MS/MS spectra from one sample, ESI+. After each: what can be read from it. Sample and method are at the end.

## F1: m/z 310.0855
163.0324,1.00 = C8H7N2S+
164.0403,0.39 = C8H8N2S+•
310.0854,0.36 = precursor
292.0748,0.21 = C13H14N3O3S+ (loss of H2O)
58.9958,0.14 = C2H3S+
209.0380,0.14 = C9H9N2O2S+
264.0801,0.13 = C12H14N3O2S+ (loss of CH2O2)
74.0608,0.08 = C3H8NO+
142.0322,0.08 = C6H8NOS+
248.0850,0.07 = C12H14N3OS+ (loss of CH2O3)
Annotation: C13H16N3O4S+; most likely C13H15N3O4S as [M+H]+. No structure assigned. Class: Carboxylic acids and derivatives. (p = 1.00). Collision energy 27.5.
Chance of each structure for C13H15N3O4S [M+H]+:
- CC(O)C(NC(=O)C1CSC(c2cccnc2)=N1)C(=O)O (in silico) (0.23)
- something else (0.77)

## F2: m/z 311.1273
137.0597,1.00 = C8H9O2+
251.1065,0.87 = C17H15O2+ (loss of C2H4O2)
219.0804,0.70 = C16H11O+ (loss of C3H8O3)
279.1014,0.67 = C18H15O3+ (loss of CH4O)
311.1268,0.65 = precursor
191.0855,0.53 = C15H11+
247.0752,0.30 = C17H11O2+ (loss of C2H8O2)
187.0753,0.29 = C12H11O2+
190.0776,0.29 = C15H10+•
218.0724,0.17 = C16H10O+•
Annotation: Composition C19H19O4+; not identified further. (p = 1.00). Collision energy 27.5.

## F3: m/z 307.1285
307.1284,1.00 = precursor
289.1178,0.16 = C15H17N2O4+ (loss of H2O)
265.1180,0.16 = C13H17N2O4+ (loss of C2H2O)
178.0862,0.15 = C10H12NO2+
247.1077,0.12 = C13H15N2O3+ (loss of C2H4O2)
202.0860,0.06 = C12H12NO2+
229.0971,0.06 = C13H13N2O2+ (loss of C2H6O3)
219.1129,0.05 = C12H15N2O2+ (loss of C3H4O3)
205.0972,0.05 = C11H13N2O2+
244.0969,0.04 = C14H14NO3+ (loss of CH5NO2)
Annotation: Composition C15H19N2O5+; not identified further. (p = 0.98). Collision energy 27.5.

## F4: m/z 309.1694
95.0496,1.00 = C6H7O+
123.0442,0.73 = C7H7O2+
235.1326,0.60 = C14H19O3+ (loss of C3H6O2)
67.0550,0.55 = C5H7+
309.1695,0.53 = precursor
81.0341,0.43 = C5H5O+
81.0705,0.39 = C6H9+
109.0287,0.38 = C6H5O2+
109.1014,0.36 = C8H13+
79.0548,0.35 = C6H7+
Annotation: Composition C17H25O5+; not identified further. (p = 0.98). Collision energy 27.5.

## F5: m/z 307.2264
275.2005,1.00 = C18H27O2+ (loss of CH4O)
81.0705,0.68 = C6H9+
79.0549,0.52 = C6H7+
105.0702,0.44 = C8H9+
67.0550,0.44 = C5H7+
107.0859,0.43 = C8H11+
93.0704,0.38 = C7H9+
95.0860,0.37 = C7H11+
91.0547,0.34 = C7H7+
119.0857,0.31 = C9H11+
Annotation: Composition C19H31O3+; not identified further. (p = 1.00). Collision energy 27.5.
Chance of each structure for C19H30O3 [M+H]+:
- CCC=CCC1C(=O)C=CC1CCCCCCCC(=O)OC (0.10)
- something else (0.90)

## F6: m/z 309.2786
69.0706,1.00 = C5H9+
81.0705,0.90 = C6H9+
95.0860,0.84 = C7H11+
109.1014,0.44 = C8H13+
93.0704,0.43 = C7H9+
67.0550,0.40 = C5H7+
107.0859,0.35 = C8H11+
55.0550,0.34 = C4H7+
123.1170,0.33 = C9H15+
83.0861,0.31 = C6H11+
Annotation: Composition C20H37O2+; not identified further. Class: Fatty Acyls. (p = 1.00). Collision energy 27.5.

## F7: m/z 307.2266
307.2262,1.00 = precursor
105.0703,0.58 = C8H9+
91.0547,0.57 = C7H7+
275.2004,0.56 = C18H27O2+ (loss of CH4O)
79.0549,0.49 = C6H7+
93.0704,0.47 = C7H9+
67.0550,0.45 = C5H7+
81.0705,0.43 = C6H9+
119.0857,0.40 = C9H11+
55.0551,0.37 = C4H7+
Annotation: Composition C19H31O3+; not identified further. (p = 1.00). Collision energy 27.5.
Chance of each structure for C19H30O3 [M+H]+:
- CCC=CCC1C(=O)C=CC1CCCCCCCC(=O)OC (0.10)
- something else (0.90)

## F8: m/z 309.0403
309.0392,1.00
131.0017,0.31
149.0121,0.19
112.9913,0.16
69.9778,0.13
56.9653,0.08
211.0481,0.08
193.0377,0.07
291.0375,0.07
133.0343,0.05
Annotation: No annotation. Collision energy 27.5.

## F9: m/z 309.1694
95.0496,1.00 = C6H7O+
81.0341,0.70 = C5H5O+
67.0550,0.70 = C5H7+
109.1014,0.67 = C8H13+
137.0960,0.67 = C9H13O+
81.0705,0.66 = C6H9+
147.0439,0.64 = C9H7O2+
309.1691,0.58 = precursor
123.0441,0.56 = C7H7O2+
109.0286,0.53 = C6H5O2+
Annotation: Composition C17H25O5+; not identified further. (p = 0.98). Collision energy 27.5.

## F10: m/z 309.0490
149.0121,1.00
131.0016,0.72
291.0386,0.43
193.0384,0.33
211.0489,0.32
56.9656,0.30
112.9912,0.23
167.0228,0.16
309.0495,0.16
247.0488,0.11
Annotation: Not annotated. Collision energy 27.5.

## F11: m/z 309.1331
137.0960,1.00 = C9H13O+
309.1336,0.93 = precursor
109.1014,0.87 = C8H13+
109.0287,0.67 = C6H5O2+
165.0910,0.66 = C10H13O2+
67.0550,0.56 = C5H7+
81.0705,0.52 = C6H9+
81.0341,0.50 = C5H5O+
135.0805,0.25 = C9H11O+
127.0390,0.21 = C6H7O3+
Annotation: C16H21O6+; most likely C16H20O6 as [M+H]+. No structure assigned. (p = 0.75). Collision energy 27.5.

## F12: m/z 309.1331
309.1342,1.00 = precursor
137.0960,0.98 = C9H13O+
109.1015,0.84 = C8H13+
165.0910,0.71 = C10H13O2+
109.0287,0.66 = C6H5O2+
81.0341,0.57 = C5H5O+
81.0705,0.57 = C6H9+
67.0550,0.57 = C5H7+
95.0496,0.28 = C6H7O+
135.0804,0.25 = C9H11O+
Annotation: C16H21O6+; most likely C16H20O6 as [M+H]+. No structure assigned. (p = 0.75). Collision energy 27.5.

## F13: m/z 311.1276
311.1268,1.00 = precursor
251.1064,0.85 = C17H15O2+ (loss of C2H4O2)
137.0597,0.84 = C8H9O2+
279.1013,0.66 = C18H15O3+ (loss of CH4O)
219.0803,0.59 = C16H11O+ (loss of C3H8O3)
191.0853,0.46 = C15H11+
163.0390,0.26 = C9H7O3+
190.0776,0.25 = C15H10+•
247.0754,0.24 = C17H11O2+ (loss of C2H8O2)
187.0754,0.24 = C12H11O2+
Annotation: Composition C19H19O4+; not identified further. (p = 1.00). Collision energy 27.5.

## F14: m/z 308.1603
120.0810,1.00 = C8H10N+
166.0863,0.64 = C9H12NO2+
115.0868,0.54 = C5H11N2O+
70.0407,0.40
143.0815,0.30 = C6H11N2O2+
128.0077,0.24
146.0180,0.21
237.1236,0.12 = C12H17N2O3+ (loss of C3H5NO)
84.0814,0.12 = C5H10N+
70.0659,0.10 = C4H8N+
Annotation: C15H22N3O4+; most likely C15H21N3O4 as [M+H]+. No structure assigned. (p = 0.95). Collision energy 27.5.

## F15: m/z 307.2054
307.2057,1.00 = precursor
133.1012,0.46 = C10H13+
105.0702,0.41 = C8H9+
119.0857,0.33 = C9H11+
143.0855,0.33 = C11H11+
70.0407,0.26
145.1011,0.25 = C11H13+
157.1012,0.25 = C12H13+
81.0705,0.25 = C6H9+
95.0496,0.24 = C6H7O+
Annotation: Tentative composition C22H27O+. (p = 0.81). Collision energy 27.5.

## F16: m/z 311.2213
275.2005,1.00 = C18H27O2+ (loss of 2 H2O)
69.0706,0.80 = C5H9+
55.0550,0.63 = C4H7+
81.0705,0.63 = C6H9+
67.0550,0.58 = C5H7+
95.0860,0.50 = C7H11+
83.0861,0.47 = C6H11+
93.0703,0.40 = C7H9+
293.2109,0.36 = C18H29O3+ (loss of H2O)
79.0548,0.31 = C6H7+
Annotation: Composition C18H31O4+; not identified further. (p = 1.00). Collision energy 27.5.

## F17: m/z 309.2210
309.2202,1.00 = precursor
105.0702,0.85 = C8H9+
121.1014,0.83 = C9H13+
93.0704,0.74 = C7H9+
119.0856,0.71 = C9H11+
81.0705,0.63 = C6H9+
67.0551,0.62 = C5H7+
95.0497,0.54 = C6H7O+
95.0861,0.52 = C7H11+
107.0859,0.50 = C8H11+
Annotation: Composition C22H29O+; not identified further. (p = 0.97). Collision energy 27.5.
Chance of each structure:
- CC(C=CC=C(C)C=CC1C(C)=CC(O)CC1(C)C)=CC=CC=O as [M+H-H2O]+ (0.19)
- CC(C=CC=C(C)C=CC=CC1=C(C)C=CCC1(C)C)=CC=O as [M+H]+ (0.11)
- 2,6,11,15-tetramethyloctadeca-2,4,6,8,10,12,14,16-octaenal, CC=CC(C)=CC=CC(C)=CC=CC=C(C)C=CC=C(C)C=O as [M+H]+ (0.04)
- something else (0.66)

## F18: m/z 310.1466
310.1468,1.00 = precursor
88.0398,0.38 = C3H6NO2+
223.1150,0.32 = C13H19OS+ (loss of C3H5NO2)
137.0419,0.30 = C8H9S+
189.1272,0.23 = C13H17O+
105.0702,0.22 = C8H9+
139.0576,0.19 = C8H11S+
147.1168,0.17 = C11H15+
221.0993,0.14 = C13H17OS+ (loss of C3H7NO2)
119.0857,0.13 = C9H11+
Annotation: Composition C16H24NO3S+; not identified further. (p = 0.97). Collision energy 27.5.

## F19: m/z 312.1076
84.0450,1.00 = C4H6NO+
130.0499,0.74 = C5H8NO3+
123.0442,0.61 = C7H7O2+
148.0603,0.47 = C5H10NO4+
165.0547,0.37 = C9H9O3+
119.0493,0.29 = C8H7O+
147.0441,0.20 = C9H7O2+
95.0496,0.19 = C6H7O+
102.0553,0.17 = C4H8NO2+
312.1075,0.10 = precursor
Annotation: C14H18NO7+; most likely C14H17NO7 as [M+H]+. No structure assigned. Class: Carboxylic acids and derivatives. (p = 0.97). Collision energy 27.5.
Chance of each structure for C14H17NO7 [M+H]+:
- 2-[3-(3,4-dihydroxyphenyl)propanoylamino]pentanedioic acid, O=C(O)CCC(NC(=O)CCc1ccc(O)c(O)c1)C(=O)O (in silico) (0.18)
- something else (0.82)

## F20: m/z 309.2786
81.0705,1.00 = C6H9+
69.0706,0.87 = C5H9+
95.0860,0.87 = C7H11+
109.1015,0.54 = C8H13+
67.0550,0.44 = C5H7+
123.1170,0.42 = C9H15+
83.0861,0.39 = C6H11+
93.0704,0.36 = C7H9+
107.0859,0.36 = C8H11+
55.0551,0.35 = C4H7+
Annotation: Composition C20H37O2+; not identified further. Class: Fatty Acyls. (p = 1.00). Collision energy 27.5.

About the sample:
Organism listed for the study: Vachellia farnesiana
MS platform: Q Exactive
Dataset: Reference metabolome of Vachellia farnesiana, several tissues, redundant spectra removed
